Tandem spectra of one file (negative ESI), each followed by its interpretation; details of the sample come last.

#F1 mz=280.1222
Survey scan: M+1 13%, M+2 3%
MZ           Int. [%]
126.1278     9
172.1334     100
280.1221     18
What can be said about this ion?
Composition C11H22NO5S-; not identified further. Class: Fatty Acyls. (p = 0.93). Eluted at 31 s. Energy setting: 30.
Fragment ions: 126.1278 C8H16N- | 172.1334 C9H18NO2- | 280.1221 C11H22NO5S- (precursor)

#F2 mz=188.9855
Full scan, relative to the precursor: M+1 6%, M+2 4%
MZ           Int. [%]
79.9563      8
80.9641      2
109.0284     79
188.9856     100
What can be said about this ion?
C6H5O5S-; most likely C6H6O5S as [M-H]-. No structure assigned. (p = 1.00). Eluted at 40 s. Energy setting: 30.
Possible structures for C6H6O5S [M-H]- (probability): Pyrocatechol sulfate, O=S(=O)(O)Oc1ccccc1O 33% | Quinol sulfate, O=S(=O)(O)Oc1ccc(O)cc1 5% | other 62%
Fragment ions: 109.0284 C6H5O2- (loss of SO3) | 188.9856 C6H5O5S- (precursor)

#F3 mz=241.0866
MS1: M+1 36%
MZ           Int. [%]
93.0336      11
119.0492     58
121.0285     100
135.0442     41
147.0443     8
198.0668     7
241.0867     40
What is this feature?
Composition C15H13O3-; not identified further. (p = 0.98). Eluted at 42 s. Energy setting: 30.
Fragment ions: 93.0336 C6H5O- | 119.0492 C8H7O- | 121.0285 C7H5O2- | 135.0442 C8H7O2- | 147.0443 C9H7O2- (loss of C6H6O) | 241.0867 C15H13O3- (precursor)

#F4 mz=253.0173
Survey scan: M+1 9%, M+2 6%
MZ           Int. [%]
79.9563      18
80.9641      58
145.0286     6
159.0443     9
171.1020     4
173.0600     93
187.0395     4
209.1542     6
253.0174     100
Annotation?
C11H9O5S-; most likely C11H10O5S as [M-H]-. No structure assigned. (p = 0.97). Eluted at 52 s. Energy setting: 30.
Possible structures for C11H10O5S [M-H]- (probability): Cc1cc(OS(=O)(=O)O)c2ccccc2c1O (in silico) 15% | 1,4-dihydroxy-3-methylnaphthalene-2-sulfonic acid, Cc1c(S(=O)(=O)O)c(O)c2ccccc2c1O 6% | menadione sulfonic acid, CC1(S(=O)(=O)O)CC(=O)c2ccccc2C1=O 4% | (4-hydroxy-2-methylnaphthalen-1-yl) hydrogen sulfate, Cc1cc(O)c2ccccc2c1OS(=O)(=O)O (in silico) 3% | other 72%
Fragment ions: 80.9641 HO3S- | 145.0286 C9H5O2- | 159.0443 C10H7O2- (loss of CH2O3S) | 173.0600 C11H9O2- (loss of SO3) | 187.0395 C11H7O3- (loss of H2O2S) | 253.0174 C11H9O5S- (precursor)

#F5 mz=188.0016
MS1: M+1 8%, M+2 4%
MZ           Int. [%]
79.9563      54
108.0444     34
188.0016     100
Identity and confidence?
C6H6NO4S-; most likely C6H7NO4S as [M-H]-. No structure assigned. (p = 1.00). Eluted at 53 s. Energy setting: 30.
Possible structures for C6H7NO4S [M-H]- (probability): 2-Aminophenyl sulfate, Nc1ccccc1OS(=O)(=O)O 9% | 2-aminophenol-4-sulfonic acid, Nc1cc(S(=O)(=O)O)ccc1O 5% | other 86%
Fragment ions: 108.0444 C6H6NO- (loss of SO3) | 188.0016 C6H6NO4S- (precursor)

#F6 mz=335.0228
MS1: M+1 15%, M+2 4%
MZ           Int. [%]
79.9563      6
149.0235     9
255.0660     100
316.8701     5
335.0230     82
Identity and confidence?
C15H11O7S-; most likely C15H12O7S as [M-H]-. No structure assigned. (p = 0.99). Eluted at 58 s. Energy setting: 30.
Possible structures for C15H12O7S [M-H]- (probability): O=C1c2ccc(O)cc2OCC1c1ccc(OS(=O)(=O)O)cc1 (in silico) 14% | other 86%
Fragment ions: 149.0235 C8H5O3- | 255.0660 C15H11O4- (loss of SO3) | 335.0230 C15H11O7S- (precursor)

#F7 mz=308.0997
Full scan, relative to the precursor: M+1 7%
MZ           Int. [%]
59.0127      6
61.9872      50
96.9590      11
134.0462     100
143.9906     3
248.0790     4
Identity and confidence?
Composition C12H14N5O5-; not identified further. Class: Purine nucleosides. (p = 0.99). Eluted at 60 s. Energy setting: 30.
Fragment ions: 59.0127 C2H3O2- | 134.0462 C5H4N5-

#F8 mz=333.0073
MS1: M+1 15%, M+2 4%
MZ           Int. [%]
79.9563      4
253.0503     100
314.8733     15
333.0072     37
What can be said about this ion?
C15H9O7S-; most likely C15H10O7S as [M-H]-. No structure assigned. (p = 0.96). Eluted at 62 s. Energy setting: 30.
Fragment ions: 253.0503 C15H9O4- (loss of SO3) | 333.0072 C15H9O7S- (precursor)

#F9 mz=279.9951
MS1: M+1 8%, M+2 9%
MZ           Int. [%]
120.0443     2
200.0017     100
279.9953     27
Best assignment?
C8H10NO6S2-; most likely C8H11NO6S2 as [M-H]-. No structure assigned. (p = 0.98). Eluted at 93 s. Energy setting: 30.
Fragment ions: 200.0017 C7H6NO4S- (loss of CH4O2S) | 279.9953 C8H10NO6S2- (precursor)

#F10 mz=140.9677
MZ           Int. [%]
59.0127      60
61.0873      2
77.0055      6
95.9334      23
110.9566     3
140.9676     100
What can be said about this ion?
Composition C2H5O3S2-; not identified further. (p = 0.91). Eluted at 102 s. Energy setting: 30.
Fragment ions: 59.0127 C2H3O2- (loss of H2OS2) | 77.0055 C2H5OS- (loss of O2S) | 110.9566 CH3O2S2- (loss of CH2O) | 140.9676 C2H5O3S2- (precursor)

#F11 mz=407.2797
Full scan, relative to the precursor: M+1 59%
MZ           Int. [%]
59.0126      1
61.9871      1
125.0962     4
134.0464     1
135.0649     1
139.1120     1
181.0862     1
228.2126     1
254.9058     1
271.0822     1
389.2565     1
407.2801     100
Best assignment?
No confident match or formula. Eluted at 102 s. Energy setting: 30.

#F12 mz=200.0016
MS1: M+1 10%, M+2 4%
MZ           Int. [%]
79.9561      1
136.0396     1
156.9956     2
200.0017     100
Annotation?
C7H6NO4S-; most likely C7H7NO4S as [M-H]-. No structure assigned. Class: Benzene and substituted derivatives. (p = 1.00). Eluted at 114 s. Energy setting: 30.
Possible structures for C7H7NO4S [M-H]- (probability): 2-carbamoylbenzenesulfonic acid, NC(=O)c1ccccc1S(=O)(=O)O 12% | 3-carbamoylbenzene-1-sulfonic acid, NC(=O)c1cccc(S(=O)(=O)O)c1 11% | 4-carbamoylbenzenesulfonic acid, NC(=O)c1ccc(S(=O)(=O)O)cc1 4% | other 73%
Fragment ions: 136.0396 C7H6NO2- (loss of O2S) | 156.9956 C6H5O3S- (loss of HNCO) | 200.0017 C7H6NO4S- (precursor)

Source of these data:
Sample origin: Mus musculus
MS platform: Thermo Q Exactive HF-X Orbitrap
Study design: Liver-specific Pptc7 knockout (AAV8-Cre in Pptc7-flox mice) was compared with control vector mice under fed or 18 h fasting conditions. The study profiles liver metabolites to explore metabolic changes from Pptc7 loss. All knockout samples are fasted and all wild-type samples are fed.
Material: Liver
Treatment: fed (control)
Method: HILIC negative mode
Genotype: wild type
Extract: acetonitrile/methanol/water 4/4/2
Data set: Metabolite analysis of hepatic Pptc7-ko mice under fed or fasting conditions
